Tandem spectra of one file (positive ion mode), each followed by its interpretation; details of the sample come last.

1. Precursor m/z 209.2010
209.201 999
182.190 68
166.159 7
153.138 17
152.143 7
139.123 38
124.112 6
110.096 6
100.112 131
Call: Likely formula C13H24N2 ([M+H]+, ion C13H25N2+). Eluted at 75.0 min.
Peak formulas, by exact mass: 100.112 C6H14N+ | 110.096 C7H12N+ loss of C6H13N | 124.112 C8H14N+ loss of C5H11N | 139.123 C8H15N2+ loss of C5H10 | 152.143 C10H18N+ loss of C3H7N | 153.138 C9H17N2+ loss of C4H8 | 166.159 C11H20N+ loss of C2H5N | 182.190 C12H24N+ loss of HCN | 209.201 C13H25N2+ precursor

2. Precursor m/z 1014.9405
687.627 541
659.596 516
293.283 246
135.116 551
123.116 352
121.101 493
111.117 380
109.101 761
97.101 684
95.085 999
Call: Level 3: TG 62:3 | C65H120O6 | [M+NH4]+. Only the total of carbons and double bonds is known. Eluted at 73.2 min.
Peak formulas, by exact mass: 95.085 C7H11+ | 97.101 C7H13+ | 109.101 C8H13+ | 111.117 C8H15+ | 121.101 C9H13+ | 123.116 C9H15+ | 135.116 C10H15+ | 293.283 C20H37O+ | 659.596 C43H79O4+ | 687.627 C45H83O4+

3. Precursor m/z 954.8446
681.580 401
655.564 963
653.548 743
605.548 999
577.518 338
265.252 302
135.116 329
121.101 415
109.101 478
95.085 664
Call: Level 3: TG 58:5 | C61H108O6 | [M+NH4]+. Eluted at 71.3 min.
Peak formulas, by exact mass: 95.085 C7H11+ | 109.101 C8H13+ | 121.101 C9H13+ | 135.116 C10H15+ | 265.252 C18H33O+ | 577.518 C37H69O4+ | 605.548 C39H73O4+ | 653.548 C43H73O4+ | 655.564 C43H75O4+ | 681.580 C45H77O4+

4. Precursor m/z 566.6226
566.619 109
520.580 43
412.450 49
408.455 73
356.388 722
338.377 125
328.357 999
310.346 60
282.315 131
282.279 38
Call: Composition C38H80NO+; not identified further. Class: Organonitrogen compounds. Eluted at 72.9 min.
Peak formulas, by exact mass: 282.315 C19H40N+ | 310.346 C21H44N+ | 328.357 C21H46NO+ | 338.377 C23H48N+ | 356.388 C23H50NO+ | 408.455 C28H58N+ | 412.450 C27H58NO+ | 520.580 C36H74N+ loss of C2H6O | 566.619 C38H80NO+ precursor
Candidates for C38H79NO [M+H]+, with the chance of each: 0.07 N-ethyl-N-octadecyloctadecan-1-amine oxide, CCCCCCCCCCCCCCCCCC[N+]([O-])(CC)CCCCCCCCCCCCCCCCCC | 0.05 N-ethoxy-N-octadecyloctadecan-1-amine, CCCCCCCCCCCCCCCCCCN(CCCCCCCCCCCCCCCCCC)OCC | 0.88 other

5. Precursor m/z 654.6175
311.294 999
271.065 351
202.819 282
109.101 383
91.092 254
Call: Composition C44H80NO2+; not identified further. Eluted at 72.4 min.
Peak formulas, by exact mass: 109.101 C8H13+ | 311.294 C20H39O2+

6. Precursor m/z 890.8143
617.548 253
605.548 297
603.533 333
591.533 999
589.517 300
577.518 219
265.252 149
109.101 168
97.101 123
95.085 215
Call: triacylglycerol; TG 53:2; C56H104O6; [M+NH4]+. Eluted at 71.3 min.
Peak formulas, by exact mass: 95.085 C7H11+ | 97.101 C7H13+ | 109.101 C8H13+ | 265.252 C18H33O+ | 577.518 C37H69O4+ | 589.517 C38H69O4+ | 591.533 C38H71O4+ | 603.533 C39H71O4+ | 605.548 C39H73O4+ | 617.548 C40H73O4+

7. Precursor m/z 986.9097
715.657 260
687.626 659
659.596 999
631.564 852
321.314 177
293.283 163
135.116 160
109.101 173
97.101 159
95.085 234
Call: Lipid: TG 60:3 (C63H116O6, [M+NH4]+). Eluted at 72.8 min.
Peak formulas, by exact mass: 95.085 C7H11+ | 97.101 C7H13+ | 109.101 C8H13+ | 135.116 C10H15+ | 293.283 C20H37O+ | 321.314 C22H41O+ | 631.564 C41H75O4+ | 659.596 C43H79O4+ | 687.626 C45H83O4+ | 715.657 C47H87O4+

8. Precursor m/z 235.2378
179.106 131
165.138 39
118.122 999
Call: Composition C12H31N2O2+; not identified further. Eluted at 78.7 min.
Peak formulas, by exact mass: 118.122 C6H16NO+

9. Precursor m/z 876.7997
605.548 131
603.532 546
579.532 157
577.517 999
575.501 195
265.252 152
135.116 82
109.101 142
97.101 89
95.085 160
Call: Lipid: TG 52:2 (C55H102O6, [M+NH4]+). Eluted at 71.3 min.
Peak formulas, by exact mass: 95.085 C7H11+ | 97.101 C7H13+ | 109.101 C8H13+ | 135.116 C10H15+ | 265.252 C18H33O+ | 575.501 C37H67O4+ | 577.517 C37H69O4+ | 579.532 C37H71O4+ | 603.532 C39H71O4+ | 605.548 C39H73O4+

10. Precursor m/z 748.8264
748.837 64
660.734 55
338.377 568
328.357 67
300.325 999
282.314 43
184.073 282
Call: Level 4: C51H106NO+. Eluted at 75.7 min.
Peak formulas, by exact mass: 282.314 C19H40N+ | 300.325 C19H42NO+ | 328.357 C21H46NO+ | 338.377 C23H48N+ | 660.734 C46H94N+ loss of C5H12O

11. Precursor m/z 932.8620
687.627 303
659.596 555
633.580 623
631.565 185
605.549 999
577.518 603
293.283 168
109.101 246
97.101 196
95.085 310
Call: triacylglycerol; TG 56:2; C59H110O6; [M+NH4]+. Eluted at 72.2 min.
Peak formulas, by exact mass: 95.085 C7H11+ | 97.101 C7H13+ | 109.101 C8H13+ | 293.283 C20H37O+ | 577.518 C37H69O4+ | 605.549 C39H73O4+ | 631.565 C41H75O4+ | 633.580 C41H77O4+ | 659.596 C43H79O4+ | 687.627 C45H83O4+

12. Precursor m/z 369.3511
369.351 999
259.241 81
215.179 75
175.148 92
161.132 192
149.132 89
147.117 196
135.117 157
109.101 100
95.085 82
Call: Composition C27H45+; not identified further. Class: Steroids and steroid derivatives. Eluted at 75.0 min.
Peak formulas, by exact mass: 95.085 C7H11+ | 109.101 C8H13+ | 135.117 C10H15+ | 147.117 C11H15+ | 149.132 C11H17+ | 161.132 C12H17+ | 175.148 C13H19+ | 215.179 C16H23+ | 259.241 C19H31+ | 369.351 C27H45+ precursor

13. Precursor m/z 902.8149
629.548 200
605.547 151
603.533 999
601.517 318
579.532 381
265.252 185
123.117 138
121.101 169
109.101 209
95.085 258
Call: triacylglycerol; TG 54:3; C57H104O6; [M+NH4]+. Only the total of carbons and double bonds is known. Eluted at 71.4 min.
Peak formulas, by exact mass: 95.085 C7H11+ | 109.101 C8H13+ | 121.101 C9H13+ | 123.117 C9H15+ | 265.252 C18H33O+ | 579.532 C37H71O4+ | 601.517 C39H69O4+ | 603.533 C39H71O4+ | 605.547 C39H73O4+ | 629.548 C41H73O4+

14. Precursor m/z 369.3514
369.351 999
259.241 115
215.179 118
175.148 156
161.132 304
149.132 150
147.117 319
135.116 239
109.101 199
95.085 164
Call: Composition C27H45+; not identified further. Class: Steroids and steroid derivatives. Eluted at 76.1 min.
Peak formulas, by exact mass: 95.085 C7H11+ | 109.101 C8H13+ | 135.116 C10H15+ | 147.117 C11H15+ | 149.132 C11H17+ | 161.132 C12H17+ | 175.148 C13H19+ | 215.179 C16H23+ | 259.241 C19H31+ | 369.351 C27H45+ precursor

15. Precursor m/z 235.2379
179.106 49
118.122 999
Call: Composition C12H31N2O2+; not identified further. Eluted at 79.8 min.
Peak formulas, by exact mass: 118.122 C6H16NO+

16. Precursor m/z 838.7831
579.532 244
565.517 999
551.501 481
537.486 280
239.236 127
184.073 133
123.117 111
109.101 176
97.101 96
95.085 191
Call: Level 3: TG 49:0 | C52H100O6 | [M+NH4]+. Only the total of carbons and double bonds is known. Eluted at 71.3 min.
Peak formulas, by exact mass: 95.085 C7H11+ | 97.101 C7H13+ | 109.101 C8H13+ | 123.117 C9H15+ | 239.236 C16H31O+ | 537.486 C34H65O4+ | 551.501 C35H67O4+ | 565.517 C36H69O4+ | 579.532 C37H71O4+

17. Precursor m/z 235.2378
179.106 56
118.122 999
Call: Composition C12H31N2O2+; not identified further. Eluted at 80.9 min.
Peak formulas, by exact mass: 118.122 C6H16NO+

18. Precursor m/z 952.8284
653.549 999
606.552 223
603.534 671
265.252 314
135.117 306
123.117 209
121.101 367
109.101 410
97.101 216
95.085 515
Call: [M+NH4]+ of TG 58:6, C61H106O6 (rule-based lipid annotation). Eluted at 70.7 min.
Peak formulas, by exact mass: 95.085 C7H11+ | 97.101 C7H13+ | 109.101 C8H13+ | 121.101 C9H13+ | 123.117 C9H15+ | 135.117 C10H15+ | 265.252 C18H33O+ | 603.534 C39H71O4+ | 653.549 C43H73O4+

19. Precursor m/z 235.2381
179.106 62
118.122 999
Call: Composition C12H31N2O2+; not identified further. Eluted at 83.2 min.
Peak formulas, by exact mass: 118.122 C6H16NO+

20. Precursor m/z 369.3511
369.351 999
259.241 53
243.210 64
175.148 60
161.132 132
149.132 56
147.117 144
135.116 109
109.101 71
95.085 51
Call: Composition C27H45+; not identified further. Eluted at 71.8 min.
Peak formulas, by exact mass: 95.085 C7H11+ | 109.101 C8H13+ | 135.116 C10H15+ | 147.117 C11H15+ | 149.132 C11H17+ | 161.132 C12H17+ | 175.148 C13H19+ | 243.210 C18H27+ | 259.241 C19H31+ | 369.351 C27H45+ precursor

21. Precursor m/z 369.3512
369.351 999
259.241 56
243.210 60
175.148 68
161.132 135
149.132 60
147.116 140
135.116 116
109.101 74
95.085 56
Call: Composition C27H45+; not identified further. Class: Steroids and steroid derivatives. Eluted at 74.0 min.
Peak formulas, by exact mass: 95.085 C7H11+ | 109.101 C8H13+ | 135.116 C10H15+ | 147.116 C11H15+ | 149.132 C11H17+ | 161.132 C12H17+ | 175.148 C13H19+ | 243.210 C18H27+ | 259.241 C19H31+ | 369.351 C27H45+ precursor

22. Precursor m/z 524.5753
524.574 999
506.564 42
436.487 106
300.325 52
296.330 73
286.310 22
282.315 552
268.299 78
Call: Likely formula C35H74NO ([M]+, ion C35H74NO+). Class: Organonitrogen compounds. Eluted at 71.5 min.
Peak formulas, by exact mass: 268.299 C18H38N+ | 282.315 C19H40N+ | 286.310 C18H40NO+ | 296.330 C20H42N+ | 300.325 C19H42NO+ | 436.487 C30H62N+ loss of C5H12O | 506.564 C35H72N+ loss of H2O | 524.574 C35H74NO+ precursor

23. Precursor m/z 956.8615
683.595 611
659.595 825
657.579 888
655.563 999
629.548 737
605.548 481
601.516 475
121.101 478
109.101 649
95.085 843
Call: Lipid: TG 58:4 (C61H110O6, [M+NH4]+). Sum composition; the individual chains are not resolved. Eluted at 71.9 min.
Peak formulas, by exact mass: 95.085 C7H11+ | 109.101 C8H13+ | 121.101 C9H13+ | 601.516 C39H69O4+ | 605.548 C39H73O4+ | 629.548 C41H73O4+ | 655.563 C43H75O4+ | 657.579 C43H77O4+ | 659.595 C43H79O4+ | 683.595 C45H79O4+

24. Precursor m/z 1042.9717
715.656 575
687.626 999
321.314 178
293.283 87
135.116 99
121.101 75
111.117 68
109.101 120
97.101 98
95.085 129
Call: Likely formula C67H124O6 ([M+NH4]+, ion C67H128NO6+). Class: Glycerolipids. Eluted at 73.8 min.
Peak formulas, by exact mass: 95.085 C7H11+ | 97.101 C7H13+ | 109.101 C8H13+ | 111.117 C8H15+ | 121.101 C9H13+ | 135.116 C10H15+ | 293.283 C20H37O+ | 321.314 C22H41O+ | 687.626 C45H83O4+ | 715.656 C47H87O4+

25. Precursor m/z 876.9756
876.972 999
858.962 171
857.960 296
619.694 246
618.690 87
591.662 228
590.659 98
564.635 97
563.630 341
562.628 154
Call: Unassigned. Eluted at 74.0 min.

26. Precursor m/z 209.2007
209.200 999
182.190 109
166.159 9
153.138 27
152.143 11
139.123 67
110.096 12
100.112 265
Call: Likely formula C13H24N2 ([M+H]+, ion C13H25N2+). Eluted at 73.9 min.
Peak formulas, by exact mass: 100.112 C6H14N+ | 110.096 C7H12N+ loss of C6H13N | 139.123 C8H15N2+ loss of C5H10 | 152.143 C10H18N+ loss of C3H7N | 153.138 C9H17N2+ loss of C4H8 | 182.190 C12H24N+ loss of HCN | 209.200 C13H25N2+ precursor

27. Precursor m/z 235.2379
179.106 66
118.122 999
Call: Composition C12H31N2O2+; not identified further. Eluted at 82.1 min.
Peak formulas, by exact mass: 118.122 C6H16NO+

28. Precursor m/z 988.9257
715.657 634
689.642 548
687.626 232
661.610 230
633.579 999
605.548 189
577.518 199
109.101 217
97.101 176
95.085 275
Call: triacylglycerol; TG 60:2; C63H118O6; [M+NH4]+. Eluted at 73.3 min.
Peak formulas, by exact mass: 95.085 C7H11+ | 97.101 C7H13+ | 109.101 C8H13+ | 577.518 C37H69O4+ | 605.548 C39H73O4+ | 633.579 C41H77O4+ | 661.610 C43H81O4+ | 687.626 C45H83O4+ | 689.642 C45H85O4+ | 715.657 C47H87O4+

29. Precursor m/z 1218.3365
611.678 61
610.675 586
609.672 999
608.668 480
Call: Not annotated. Eluted at 71.0 min.

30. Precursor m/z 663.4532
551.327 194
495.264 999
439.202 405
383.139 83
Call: Level 2: Tris(2,4-di-tert-butylphenyl)phosphate | C42H63O4P | [M+H]+ | CC(C)(C)c1ccc(OP(=O)(Oc2ccc(C(C)(C)C)cc2C(C)(C)C)Oc2ccc(C(C)(C)C)cc2C(C)(C)C)c(C(C)(C)C)c1. Class: Organic phosphoric acids and derivatives. Eluted at 84.0 min.
Peak formulas, by exact mass: 383.139 C22H24O4P+ | 439.202 C26H32O4P+ | 495.264 C30H40O4P+ | 551.327 C34H48O4P+

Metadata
Source: Homo sapiens
Instrument: LTQ Orbitrap Velos
This injection: method: lipidomics LC-MS/MS, HSST3 column, positive mode; material: primary lung fibroblasts; treatment: mock infection (control); time: 12 h
Title: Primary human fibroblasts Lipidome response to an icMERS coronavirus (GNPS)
